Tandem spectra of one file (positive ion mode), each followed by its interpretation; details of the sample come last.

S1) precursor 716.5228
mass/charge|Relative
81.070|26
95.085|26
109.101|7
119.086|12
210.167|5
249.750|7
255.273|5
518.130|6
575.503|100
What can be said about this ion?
Fragments are those of a phosphatidylethanolamine. Mass fits PE 34:2, C39H74NO8P, as [M+H]+. Sum composition; the individual chains are not resolved. Retention 357 s.
Annotated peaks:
  81.070 = C6H9+
  95.085 = C7H11+
  109.101 = C8H13+
  119.086 = C9H11+
  575.503 = C37H67O4+ loss of C2H8NO4P

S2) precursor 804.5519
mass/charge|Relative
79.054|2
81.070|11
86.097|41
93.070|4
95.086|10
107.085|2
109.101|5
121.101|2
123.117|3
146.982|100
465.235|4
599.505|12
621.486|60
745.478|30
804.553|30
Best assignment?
The ion is C44H80NNaO8P+. Class: Glycerophospholipids. Retention 341 s.
Annotated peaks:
  81.070 = C6H9+
  86.097 = C5H12N+
  93.070 = C7H9+
  95.086 = C7H11+
  109.101 = C8H13+
  146.982 = C2H5NaO4P+
  599.505 = C39H67O4+
  745.478 = C41H71NaO8P+ loss of C3H9N
  804.553 = precursor

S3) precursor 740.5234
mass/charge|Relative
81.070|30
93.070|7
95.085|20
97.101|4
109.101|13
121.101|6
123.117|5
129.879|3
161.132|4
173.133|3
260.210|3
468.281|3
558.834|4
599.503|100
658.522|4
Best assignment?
Level 3: PE 36:4 | C41H74NO8P | [M+H]+. Retention 366 s.
Annotated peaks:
  81.070 = C6H9+
  93.070 = C7H9+
  95.085 = C7H11+
  109.101 = C8H13+
  121.101 = C9H13+
  123.117 = C9H15+
  599.503 = C39H67O4+ loss of C2H8NO4P

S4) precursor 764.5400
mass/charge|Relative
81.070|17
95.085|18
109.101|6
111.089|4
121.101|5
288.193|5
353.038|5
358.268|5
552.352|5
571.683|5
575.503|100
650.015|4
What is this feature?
[M+NH4]+ of PG 34:2, C40H75O10P (rule-based lipid annotation). Only the total of carbons and double bonds is known. Retention 371 s.
Annotated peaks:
  81.070 = C6H9+
  95.085 = C7H11+
  109.101 = C8H13+
  121.101 = C9H13+
  575.503 = C37H67O4+ loss of C3H12NO6P

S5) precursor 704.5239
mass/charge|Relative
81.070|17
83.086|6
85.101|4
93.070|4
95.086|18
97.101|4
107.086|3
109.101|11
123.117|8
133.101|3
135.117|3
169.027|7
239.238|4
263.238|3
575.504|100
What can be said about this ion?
The ion is C38H75NO8P+. Class: Glycerophospholipids. Retention 346 s.
Annotated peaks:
  81.070 = C6H9+
  83.086 = C6H11+
  95.086 = C7H11+
  109.101 = C8H13+
  123.117 = C9H15+
  169.027 = C4H10O5P+
  575.504 = C37H67O4+ loss of CH8NO4P

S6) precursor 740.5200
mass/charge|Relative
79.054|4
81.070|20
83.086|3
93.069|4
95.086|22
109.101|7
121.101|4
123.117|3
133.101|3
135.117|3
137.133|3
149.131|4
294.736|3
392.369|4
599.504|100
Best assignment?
Fragments are those of a phosphatidylethanolamine. Mass fits PE 36:4, C41H74NO8P, as [M+H]+. Retention 370 s.
Annotated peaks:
  79.054 = C6H7+
  81.070 = C6H9+
  93.069 = C7H9+
  95.086 = C7H11+
  109.101 = C8H13+
  121.101 = C9H13+
  599.504 = C39H67O4+ loss of C2H8NO4P

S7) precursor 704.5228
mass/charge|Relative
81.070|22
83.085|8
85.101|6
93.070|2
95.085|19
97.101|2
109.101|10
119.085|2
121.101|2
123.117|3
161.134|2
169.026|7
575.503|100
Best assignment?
The ion is C38H75NO8P+. Class: Glycerophospholipids. Retention 371 s.
Annotated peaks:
  81.070 = C6H9+
  83.085 = C6H11+
  85.101 = C6H13+
  95.085 = C7H11+
  109.101 = C8H13+
  169.026 = C4H10O5P+
  575.503 = C37H67O4+ loss of CH8NO4P

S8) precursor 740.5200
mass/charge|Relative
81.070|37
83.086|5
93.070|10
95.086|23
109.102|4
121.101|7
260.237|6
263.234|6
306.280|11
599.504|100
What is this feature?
phosphatidylethanolamine; PE 36:4; C41H74NO8P; [M+H]+. Retention 381 s.
Annotated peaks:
  81.070 = C6H9+
  83.086 = C6H11+
  93.070 = C7H9+
  95.086 = C7H11+
  109.102 = C8H13+
  121.101 = C9H13+
  260.237 = C18H30N+
  306.280 = C20H36NO+
  599.504 = C39H67O4+ loss of C2H8NO4P

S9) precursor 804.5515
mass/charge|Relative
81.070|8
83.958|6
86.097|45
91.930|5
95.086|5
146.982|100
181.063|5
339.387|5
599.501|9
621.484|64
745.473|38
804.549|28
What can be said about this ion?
Likely formula C44H80NO8P ([M+Na]+, ion C44H80NNaO8P+). Retention 372 s.
Annotated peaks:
  81.070 = C6H9+
  86.097 = C5H12N+
  95.086 = C7H11+
  146.982 = C2H5NaO4P+
  804.549 = precursor

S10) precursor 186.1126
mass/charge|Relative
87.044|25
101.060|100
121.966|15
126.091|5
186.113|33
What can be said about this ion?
The ion is C9H16NO3+. Retention 376 s.
Annotated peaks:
  87.044 = C4H7O2+ loss of C5H9NO
  101.060 = C5H9O2+ loss of C4H7NO
  126.091 = C7H12NO+ loss of C2H4O2
  186.113 = precursor

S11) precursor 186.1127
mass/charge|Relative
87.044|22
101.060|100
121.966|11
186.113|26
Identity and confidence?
The ion is C9H16NO3+. Retention 365 s.
Annotated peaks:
  87.044 = C4H7O2+ loss of C5H9NO
  101.060 = C5H9O2+ loss of C4H7NO
  186.113 = precursor

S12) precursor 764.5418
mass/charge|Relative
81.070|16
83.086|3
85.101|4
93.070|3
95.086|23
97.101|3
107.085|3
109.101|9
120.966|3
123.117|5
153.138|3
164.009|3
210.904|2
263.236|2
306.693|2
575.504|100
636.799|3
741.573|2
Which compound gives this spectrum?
Lipid: PG 34:2 (C40H75O10P, [M+NH4]+). Retention 345 s.
Annotated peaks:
  81.070 = C6H9+
  85.101 = C6H13+
  95.086 = C7H11+
  109.101 = C8H13+
  123.117 = C9H15+
  575.504 = C37H67O4+ loss of C3H12NO6P

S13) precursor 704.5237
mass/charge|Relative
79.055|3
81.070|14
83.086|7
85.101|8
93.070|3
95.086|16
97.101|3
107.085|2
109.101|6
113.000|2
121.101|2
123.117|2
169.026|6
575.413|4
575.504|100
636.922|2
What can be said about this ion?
The ion is C38H75NO8P+. Class: Glycerophospholipids. Retention 358 s.
Annotated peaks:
  81.070 = C6H9+
  83.086 = C6H11+
  85.101 = C6H13+
  95.086 = C7H11+
  109.101 = C8H13+
  169.026 = C4H10O5P+
  575.504 = C37H67O4+ loss of CH8NO4P

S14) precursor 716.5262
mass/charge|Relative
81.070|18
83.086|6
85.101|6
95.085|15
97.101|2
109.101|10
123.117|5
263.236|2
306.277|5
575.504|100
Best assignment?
phosphatidylethanolamine; PE 34:2; C39H74NO8P; [M+H]+. Sum composition; the individual chains are not resolved. Retention 345 s.
Annotated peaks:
  81.070 = C6H9+
  83.086 = C6H11+
  85.101 = C6H13+
  95.085 = C7H11+
  109.101 = C8H13+
  123.117 = C9H15+
  575.504 = C37H67O4+ loss of C2H8NO4P

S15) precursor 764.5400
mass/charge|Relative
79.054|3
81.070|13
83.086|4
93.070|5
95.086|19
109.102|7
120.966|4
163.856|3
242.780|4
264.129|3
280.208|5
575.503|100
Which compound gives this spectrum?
[M+NH4]+ of PG 34:2, C40H75O10P (rule-based lipid annotation). Sum composition; the individual chains are not resolved. Retention 348 s.
Annotated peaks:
  81.070 = C6H9+
  83.086 = C6H11+
  93.070 = C7H9+
  95.086 = C7H11+
  109.102 = C8H13+
  575.503 = C37H67O4+ loss of C3H12NO6P

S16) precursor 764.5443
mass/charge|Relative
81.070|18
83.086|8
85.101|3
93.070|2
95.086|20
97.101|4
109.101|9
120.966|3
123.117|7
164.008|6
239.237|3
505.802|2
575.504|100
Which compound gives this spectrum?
phosphatidylglycerol (or its isomer BMP); PG 34:2; C40H75O10P; [M+NH4]+. Retention 342 s.
Annotated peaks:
  81.070 = C6H9+
  83.086 = C6H11+
  95.086 = C7H11+
  109.101 = C8H13+
  123.117 = C9H15+
  575.504 = C37H67O4+ loss of C3H12NO6P

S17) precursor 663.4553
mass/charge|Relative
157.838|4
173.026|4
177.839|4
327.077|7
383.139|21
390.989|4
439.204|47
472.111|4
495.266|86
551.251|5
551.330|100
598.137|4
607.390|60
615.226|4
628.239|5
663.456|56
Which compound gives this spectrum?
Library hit: Tris(2,4-di-tert-butylphenyl)phosphate; C42H63O4P; [M+H]+; CC(C)(C)c1ccc(OP(=O)(Oc2ccc(C(C)(C)C)cc2C(C)(C)C)Oc2ccc(C(C)(C)C)cc2C(C)(C)C)c(C(C)(C)C)c1. No standard was run, so an isomer is possible. Belongs to Organic acids and derivatives / Organic phosphoric acids and derivatives. Retention 356 s.
Annotated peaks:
  439.204 = C26H32O4P+
  495.266 = C30H40O4P+ loss of C12H24
  551.330 = C34H48O4P+ loss of C8H16
  607.390 = C38H56O4P+ loss of C4H8
  663.456 = precursor

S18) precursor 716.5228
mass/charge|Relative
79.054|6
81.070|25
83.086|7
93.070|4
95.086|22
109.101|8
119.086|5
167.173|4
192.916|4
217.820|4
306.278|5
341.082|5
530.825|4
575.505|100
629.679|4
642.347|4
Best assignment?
Fragments are those of a phosphatidylethanolamine. Mass fits PE 34:2, C39H74NO8P, as [M+H]+. Retention 349 s.
Annotated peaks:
  79.054 = C6H7+
  81.070 = C6H9+
  83.086 = C6H11+
  93.070 = C7H9+
  95.086 = C7H11+
  109.101 = C8H13+
  119.086 = C9H11+
  306.278 = C20H36NO+
  575.505 = C37H67O4+ loss of C2H8NO4P

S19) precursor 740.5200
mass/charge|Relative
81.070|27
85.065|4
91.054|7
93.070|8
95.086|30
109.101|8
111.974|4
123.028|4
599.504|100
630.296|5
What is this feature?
Level 3: PE 36:4 | C41H74NO8P | [M+H]+. Only the total of carbons and double bonds is known. Retention 364 s.
Annotated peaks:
  81.070 = C6H9+
  85.065 = C5H9O+
  91.054 = C7H7+
  93.070 = C7H9+
  95.086 = C7H11+
  109.101 = C8H13+
  123.028 = C3H7O5+
  599.504 = C39H67O4+ loss of C2H8NO4P

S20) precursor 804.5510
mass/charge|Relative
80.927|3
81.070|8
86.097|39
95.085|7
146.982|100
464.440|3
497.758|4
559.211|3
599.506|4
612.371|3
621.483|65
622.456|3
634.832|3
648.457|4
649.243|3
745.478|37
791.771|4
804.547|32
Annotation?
Likely formula C44H80NO8P ([M+Na]+, ion C44H80NNaO8P+). Class: Glycerophospholipids. Retention 353 s.
Annotated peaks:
  81.070 = C6H9+
  86.097 = C5H12N+
  95.085 = C7H11+
  146.982 = C2H5NaO4P+
  745.478 = C41H71NaO8P+ loss of C3H9N
  804.547 = precursor

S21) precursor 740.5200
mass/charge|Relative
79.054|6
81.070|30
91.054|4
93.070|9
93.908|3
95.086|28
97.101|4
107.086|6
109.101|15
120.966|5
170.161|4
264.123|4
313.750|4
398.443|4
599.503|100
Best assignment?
Lipid: PE 36:4 (C41H74NO8P, [M+H]+). Retention 345 s.
Annotated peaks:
  79.054 = C6H7+
  81.070 = C6H9+
  93.070 = C7H9+
  95.086 = C7H11+
  107.086 = C8H11+
  109.101 = C8H13+
  599.503 = C39H67O4+ loss of C2H8NO4P

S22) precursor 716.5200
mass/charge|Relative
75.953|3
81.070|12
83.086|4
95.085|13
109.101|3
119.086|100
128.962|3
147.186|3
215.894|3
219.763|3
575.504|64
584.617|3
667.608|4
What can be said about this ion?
Lipid: PE 34:2 (C39H74NO8P, [M+H]+). Sum composition; the individual chains are not resolved. Retention 354 s.
Annotated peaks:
  81.070 = C6H9+
  83.086 = C6H11+
  95.085 = C7H11+
  119.086 = C9H11+
  575.504 = C37H67O4+ loss of C2H8NO4P

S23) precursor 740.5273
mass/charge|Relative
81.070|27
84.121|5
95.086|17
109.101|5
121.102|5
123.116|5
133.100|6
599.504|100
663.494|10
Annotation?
[M+H]+ of PE 36:4, C41H74NO8P (rule-based lipid annotation). Retention 356 s.
Annotated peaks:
  81.070 = C6H9+
  95.086 = C7H11+
  109.101 = C8H13+
  121.102 = C9H13+
  133.100 = C10H13+
  599.504 = C39H67O4+ loss of C2H8NO4P
  663.494 = C36H72O8P+ loss of C5H3N

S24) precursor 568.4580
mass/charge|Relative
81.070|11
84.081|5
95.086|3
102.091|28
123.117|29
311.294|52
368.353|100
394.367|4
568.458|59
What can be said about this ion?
The ion is C33H62NO6+. Class: Fatty Acyls. Retention 342 s.
Annotated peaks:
  81.070 = C6H9+
  84.081 = C5H10N+
  102.091 = C5H12NO+
  123.117 = C9H15+
  311.294 = C20H39O2+
  368.353 = C23H46NO2+
  394.367 = C25H48NO2+ loss of C8H14O4
  568.458 = precursor

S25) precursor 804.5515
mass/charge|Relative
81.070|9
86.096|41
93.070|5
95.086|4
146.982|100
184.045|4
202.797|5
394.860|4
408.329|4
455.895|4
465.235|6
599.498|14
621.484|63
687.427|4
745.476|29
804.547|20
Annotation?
Likely formula C44H80NO8P ([M+Na]+, ion C44H80NNaO8P+). Retention 378 s.
Annotated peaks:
  81.070 = C6H9+
  86.096 = C5H12N+
  93.070 = C7H9+
  95.086 = C7H11+
  146.982 = C2H5NaO4P+
  745.476 = C41H71NaO8P+ loss of C3H9N
  804.547 = precursor

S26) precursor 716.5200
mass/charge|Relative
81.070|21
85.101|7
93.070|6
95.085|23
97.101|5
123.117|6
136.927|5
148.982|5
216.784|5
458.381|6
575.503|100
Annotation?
[M+H]+ of PE 34:2, C39H74NO8P (rule-based lipid annotation). Only the total of carbons and double bonds is known. Retention 372 s.
Annotated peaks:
  81.070 = C6H9+
  85.101 = C6H13+
  93.070 = C7H9+
  95.085 = C7H11+
  97.101 = C7H13+
  123.117 = C9H15+
  575.503 = C37H67O4+ loss of C2H8NO4P

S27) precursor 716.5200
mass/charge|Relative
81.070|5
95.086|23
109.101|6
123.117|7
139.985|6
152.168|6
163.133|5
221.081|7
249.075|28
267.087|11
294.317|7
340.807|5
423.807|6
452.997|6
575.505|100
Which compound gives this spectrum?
Lipid: PE 34:2 (C39H74NO8P, [M+H]+). Retention 380 s.
Annotated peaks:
  81.070 = C6H9+
  95.086 = C7H11+
  109.101 = C8H13+
  123.117 = C9H15+
  163.133 = C8H19O3+
  221.081 = C12H13O4+
  249.075 = C13H13O5+
  294.317 = C20H40N+
  575.505 = C37H67O4+ loss of C2H8NO4P

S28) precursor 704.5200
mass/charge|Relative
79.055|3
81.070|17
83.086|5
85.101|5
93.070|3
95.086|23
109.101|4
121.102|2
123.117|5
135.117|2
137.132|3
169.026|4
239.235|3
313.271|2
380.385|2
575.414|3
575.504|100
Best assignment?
The ion is C38H75NO8P+. Class: Glycerophospholipids. Retention 365 s.
Annotated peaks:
  81.070 = C6H9+
  83.086 = C6H11+
  85.101 = C6H13+
  95.086 = C7H11+
  109.101 = C8H13+
  123.117 = C9H15+
  575.504 = C37H67O4+ loss of CH8NO4P

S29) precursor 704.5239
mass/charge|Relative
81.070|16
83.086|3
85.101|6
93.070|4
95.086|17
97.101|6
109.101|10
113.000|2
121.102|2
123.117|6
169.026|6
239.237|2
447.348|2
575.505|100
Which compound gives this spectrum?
The ion is C38H75NO8P+. Class: Glycerophospholipids. Retention 352 s.
Annotated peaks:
  81.070 = C6H9+
  85.101 = C6H13+
  95.086 = C7H11+
  97.101 = C7H13+
  109.101 = C8H13+
  123.117 = C9H15+
  169.026 = C4H10O5P+
  575.505 = C37H67O4+ loss of CH8NO4P

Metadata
Species: Zea mays, Bacillus subtilis
Acquired on: Q-Exactive
Preparation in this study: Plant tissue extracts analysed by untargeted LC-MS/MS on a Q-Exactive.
Run details: time: time point T4; material: root
Dataset: Corn Time Laps II
Tags: plant microbe interaction, non-targted metabolomics
